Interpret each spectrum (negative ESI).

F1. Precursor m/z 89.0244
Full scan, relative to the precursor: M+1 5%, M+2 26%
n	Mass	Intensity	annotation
1	89.0241	999	C3H5O3- precursor
2	60.9927	60	CHO3- loss of C2H4
3	59.0135	203	C2H3O2- loss of CH2O
4	57.0006	62
Ion C3H5O3-, likely [M-H]- of C3H6O3; structure open. Retention 2.6 min. Collision energy 35.
Chance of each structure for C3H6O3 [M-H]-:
  Methoxyacetic acid, COCC(=O)O: 34%
  oxetane-2,2-diol, OC1(O)CCO1: 10%
  3-(hydroxymethyl)oxiran-2-ol, OCC1OC1O: 9%
  not listed: 47%

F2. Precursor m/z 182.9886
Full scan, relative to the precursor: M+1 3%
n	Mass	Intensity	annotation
1	112.9851	913	C2F3O2- loss of CHF3
2	109.0166	34
3	68.9954	999	CF3-
4	61.9880	144
Ion formula C3HF6O2-; adduct and structure open. Likely class: Organooxygen compounds. Retention 2.6 min. Collision energy 35.

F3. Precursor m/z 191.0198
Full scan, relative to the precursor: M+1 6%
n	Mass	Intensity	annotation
1	191.0192	89	C6H7O7- precursor
2	129.0188	44	C5H5O4- loss of CH2O3
3	111.0083	999	C5H3O3- loss of CH4O4
4	87.0083	446	C3H3O3-
5	85.0291	262	C4H5O2-
6	67.0185	39	C4H3O-
7	57.0342	80	C3H5O-
Level 2: Citric acid | C6H8O7 | [M-H]- | O=C(O)CC(O)(CC(=O)O)C(=O)O. Belongs to Organic acids and derivatives / Carboxylic acids and derivatives. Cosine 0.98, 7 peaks. Retention 2.7 min. Collision energy 35.

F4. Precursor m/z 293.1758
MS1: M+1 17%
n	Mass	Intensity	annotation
1	293.1759	112	C17H25O4- precursor
2	275.8791	35
3	274.8799	233
4	249.1855	33
5	236.1047	606	C13H16O4-•
6	232.9239	192
7	221.1537	999	C14H21O2- loss of C3H4O2
8	220.1459	437	C14H20O2-•
9	214.9130	139
10	205.1226	49	C13H17O2- loss of C4H8O2
11	193.1591	125	C13H21O-
12	192.1150	97
13	177.0917	38
14	136.0887	46
15	96.9597	62
16	71.0135	43	C3H3O2-
17	61.9880	77
Ion formula C17H25O4-; adduct and structure open. Likely class: Prenol lipids. Retention 2.7 min. Collision energy 35.

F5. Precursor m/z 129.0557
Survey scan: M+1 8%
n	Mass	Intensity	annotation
1	129.0554	999	C6H9O3- precursor
2	111.0448	504	C6H7O2- loss of H2O
3	101.0242	129	C4H5O3- loss of C2H4
4	87.0085	578	C3H3O3- loss of C3H6
5	86.0245	124
6	85.0656	387	C5H9O- loss of CO2
7	85.0292	998	C4H5O2- loss of C2H4O
8	84.9430	160
9	83.0499	322	C5H7O- loss of CH2O2
10	81.9452	92
11	68.9976	97	C3HO2- loss of C3H8O
12	68.0138	134
13	60.0088	834
14	59.0135	683	C2H3O2- loss of C4H6O
15	58.0297	101
16	57.0342	796	C3H5O- loss of C3H4O2
Ion formula C6H9O3-; adduct and structure open. Retention 2.7 min. Collision energy 35.

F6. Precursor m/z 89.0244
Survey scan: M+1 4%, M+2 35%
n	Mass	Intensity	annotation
1	89.0242	999	C3H5O3- precursor
2	75.9666	46
3	59.0135	192	C2H3O2- loss of CH2O
4	52.9777	49
5	51.9308	45
Ion C3H5O3-, likely [M-H]- of C3H6O3; structure open. Retention 2.7 min. Collision energy 35.
Chance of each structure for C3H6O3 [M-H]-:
  3-hydroxypropionic acid, O=C(O)CCO: 36%
  3-(hydroxymethyl)oxiran-2-ol, OCC1OC1O: 10%
  Methoxyacetic acid, COCC(=O)O: 10%
  not listed: 44%

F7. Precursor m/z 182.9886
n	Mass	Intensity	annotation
1	112.9853	888	C2F3O2- loss of CHF3
2	109.0166	32
3	68.9955	999	CF3-
4	61.9881	136
5	59.0135	38
Ion formula C3HF6O2-; adduct and structure open. Likely class: Organooxygen compounds. Retention 2.7 min. Collision energy 35.

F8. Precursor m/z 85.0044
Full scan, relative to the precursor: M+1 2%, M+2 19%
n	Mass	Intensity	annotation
1	85.0039	999	C2HN2O2- precursor
2	68.0014	16	C2N2O-•
3	65.0604	9
4	57.9930	76	CNO2- loss of HCN
5	52.9901	9
Ion C2HN2O2-, likely [M-H]- of C2H2N2O2; structure open. Retention 2.7 min. Collision energy 35.
Chance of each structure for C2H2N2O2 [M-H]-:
  1-cyano-N-hydroxyformamide, N#CC(=O)NO: 14%
  oxazirene-3-carboxamide, NC(=O)C1=NO1: 6%
  Furoxan, [O-][n+]1ccno1: 4%
  not listed: 76%

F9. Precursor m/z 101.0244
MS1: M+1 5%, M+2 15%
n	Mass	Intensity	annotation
1	101.0240	579	C4H5O3- precursor
2	84.9509	89
3	74.0032	66
4	73.0404	66
5	60.0168	512
6	59.9669	104
7	59.0135	793	C2H3O2- loss of C2H2O
8	57.0342	999	C3H5O- loss of CO2
9	55.0186	115	C3H3O- loss of CH2O2
Ion formula C4H5O3-; adduct and structure open. Retention 2.7 min. Collision energy 35.

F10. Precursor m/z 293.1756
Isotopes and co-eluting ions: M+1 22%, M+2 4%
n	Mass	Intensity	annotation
1	293.1765	131	C17H25O4- precursor
2	275.8796	36
3	274.8802	207
4	249.1854	46	C16H25O2- loss of CO2
5	236.1049	650	C13H16O4-•
6	232.9242	159
7	221.1540	999	C14H21O2- loss of C3H4O2
8	220.1462	488	C14H20O2-•
9	214.9135	89
10	205.1226	48	C13H17O2- loss of C4H8O2
11	193.1593	107	C13H21O-
12	192.1153	91
13	177.0918	31
14	136.0891	48
15	96.9597	46
16	71.0135	36
17	61.9881	76
Ion C17H25O4-, likely [M-H]- of C17H26O4; structure open. Likely class: Prenol lipids. Retention 2.8 min. Collision energy 35.
Chance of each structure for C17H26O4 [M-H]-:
  CC(C)(C)C1=CC(O)(CCC(=O)O)C=C(C(C)(C)C)C1=O: 30%
  2-(3,5-ditert-butyl-4-hydroxyphenoxy)propanoic acid, CC(Oc1cc(C(C)(C)C)c(O)c(C(C)(C)C)c1)C(=O)O: 4%
  CCOC(=O)C1=CC(O)(C(C)(C)C)C(=O)C(C(C)(C)C)=C1: 3%
  not listed: 63%

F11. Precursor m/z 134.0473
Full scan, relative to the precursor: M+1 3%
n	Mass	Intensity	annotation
1	134.0468	999	C5H4N5- precursor
2	107.0360	347	C4H3N4- loss of HCN
3	92.0251	109	C4H2N3- loss of CH2N2
4	80.9648	26
5	68.0251	11
6	65.0142	33	C3HN2- loss of C2H3N3
Adenine, Nc1nc[nH]c2ncnc1-2; C5H5N5, [M-H]-. No standard was run. Retention 2.8 min. Collision energy 35.
Chance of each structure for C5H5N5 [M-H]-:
  Adenine, Nc1nc[nH]c2ncnc1-2: 95%
  not listed: 5%

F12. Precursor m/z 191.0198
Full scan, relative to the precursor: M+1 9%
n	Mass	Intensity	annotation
1	191.0194	75	C6H7O7- precursor
2	129.0191	56	C5H5O4- loss of CH2O3
3	111.0085	999	C5H3O3- loss of CH4O4
4	87.0085	518	C3H3O3-
5	85.0292	283	C4H5O2-
6	67.0187	61	C4H3O-
7	59.0135	55	C2H3O2- acetate or sugar cross-ring ion
8	57.0343	77	C3H5O-
[M-H]-, C6H8O7, O=C(O)CC(O)(CC(=O)O)C(=O)O, Citric acid [level 2]. Compound class: Carboxylic acids and derivatives. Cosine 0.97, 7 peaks. Retention 2.8 min. Collision energy 35.

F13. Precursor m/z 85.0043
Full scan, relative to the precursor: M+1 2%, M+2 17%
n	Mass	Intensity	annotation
1	85.0040	999	C2HN2O2- precursor
2	72.0938	12
3	68.0013	19	C2N2O-•
4	57.9931	79	CNO2- loss of HCN
Ion C2HN2O2-, likely [M-H]- of C2H2N2O2; structure open. Retention 2.8 min. Collision energy 35.
Chance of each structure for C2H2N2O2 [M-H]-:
  1-cyano-N-hydroxyformamide, N#CC(=O)NO: 30%
  Furoxan, [O-][n+]1ccno1: 10%
  not listed: 60%

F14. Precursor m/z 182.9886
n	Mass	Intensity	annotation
1	112.9851	999	C2F3O2- loss of CHF3
2	68.9954	999	CF3-
3	61.9880	140
Ion formula C3HF6O2-; adduct and structure open. Likely class: Organooxygen compounds. Retention 2.8 min. Collision energy 35.

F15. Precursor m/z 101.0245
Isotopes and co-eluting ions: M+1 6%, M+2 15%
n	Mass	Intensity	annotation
1	101.0241	526	C4H5O3- precursor
2	84.9508	68
3	74.0034	74
4	73.0291	72	C3H5O2- loss of CO
5	60.0169	464
6	59.0135	638	C2H3O2- loss of C2H2O
7	57.0342	999	C3H5O- loss of CO2
8	55.0186	77	C3H3O- loss of CH2O2
Ion formula C4H5O3-; adduct and structure open. Retention 2.8 min. Collision energy 35.

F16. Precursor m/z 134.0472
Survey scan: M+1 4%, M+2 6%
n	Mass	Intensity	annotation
1	134.0468	999	C5H4N5- precursor
2	107.0360	320	C4H3N4- loss of HCN
3	92.0252	112	C4H2N3- loss of CH2N2
4	80.9649	23
5	80.0253	10	C3H2N3- loss of C2H2N2
6	65.0142	36	C3HN2- loss of C2H3N3
[M-H]- of Adenine (C5H5N5); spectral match. Nc1ncnc2[nH]cnc12. Class: Imidazopyrimidines. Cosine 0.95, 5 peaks. Retention 2.9 min. Collision energy 35.

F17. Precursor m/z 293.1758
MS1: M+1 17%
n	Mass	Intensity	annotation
1	293.1761	133	C17H25O4- precursor
2	275.8796	40
3	274.8798	220
4	249.1855	45	C16H25O2- loss of CO2
5	236.1047	652	C13H16O4-•
6	232.9239	201
7	221.1538	999	C14H21O2- loss of C3H4O2
8	220.1460	487	C14H20O2-•
9	214.9132	123
10	205.1227	51	C13H17O2- loss of C4H8O2
11	193.1592	122	C13H21O-
12	192.1150	111	C12H16O2-•
13	177.0914	36
14	136.0887	58
15	96.9597	45
16	61.9880	72
Ion C17H25O4-, likely [M-H]- of C17H26O4; structure open. Likely class: Prenol lipids. Retention 2.9 min. Collision energy 35.
Chance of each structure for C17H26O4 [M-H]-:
  CC(C)(C)C1=CC(O)(CCC(=O)O)C=C(C(C)(C)C)C1=O: 30%
  2-(3,5-ditert-butyl-4-hydroxyphenoxy)propanoic acid, CC(Oc1cc(C(C)(C)C)c(O)c(C(C)(C)C)c1)C(=O)O: 4%
  CCOC(=O)C1=CC(O)(C(C)(C)C)C(=O)C(C(C)(C)C)=C1: 3%
  not listed: 63%

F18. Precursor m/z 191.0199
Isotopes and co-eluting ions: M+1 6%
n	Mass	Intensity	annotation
1	191.0195	85	C6H7O7- precursor
2	129.0190	58	C5H5O4- loss of CH2O3
3	111.0084	999	C5H3O3- loss of CH4O4
4	109.9417	30
5	87.0084	536	C3H3O3-
6	85.0292	296	C4H5O2-
7	67.0187	51	C4H3O-
8	57.0342	105	C3H5O-
Level 2: Citric acid | C6H8O7 | [M-H]- | O=C(O)CC(O)(CC(=O)O)C(=O)O Regioisomers cannot be ruled out by MS2. Class: Organic acids and derivatives > Carboxylic acids and derivatives. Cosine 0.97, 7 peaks. Retention 2.9 min. Collision energy 35.

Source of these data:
Organism or sample type: Homo sapiens
Acquired on: Thermo Orbitrap Fusion Lumos Tribrid
Clinical group: leukemia
Material: pre-infusion CD19 CAR-T cells
Method: HILIC negative mode
Run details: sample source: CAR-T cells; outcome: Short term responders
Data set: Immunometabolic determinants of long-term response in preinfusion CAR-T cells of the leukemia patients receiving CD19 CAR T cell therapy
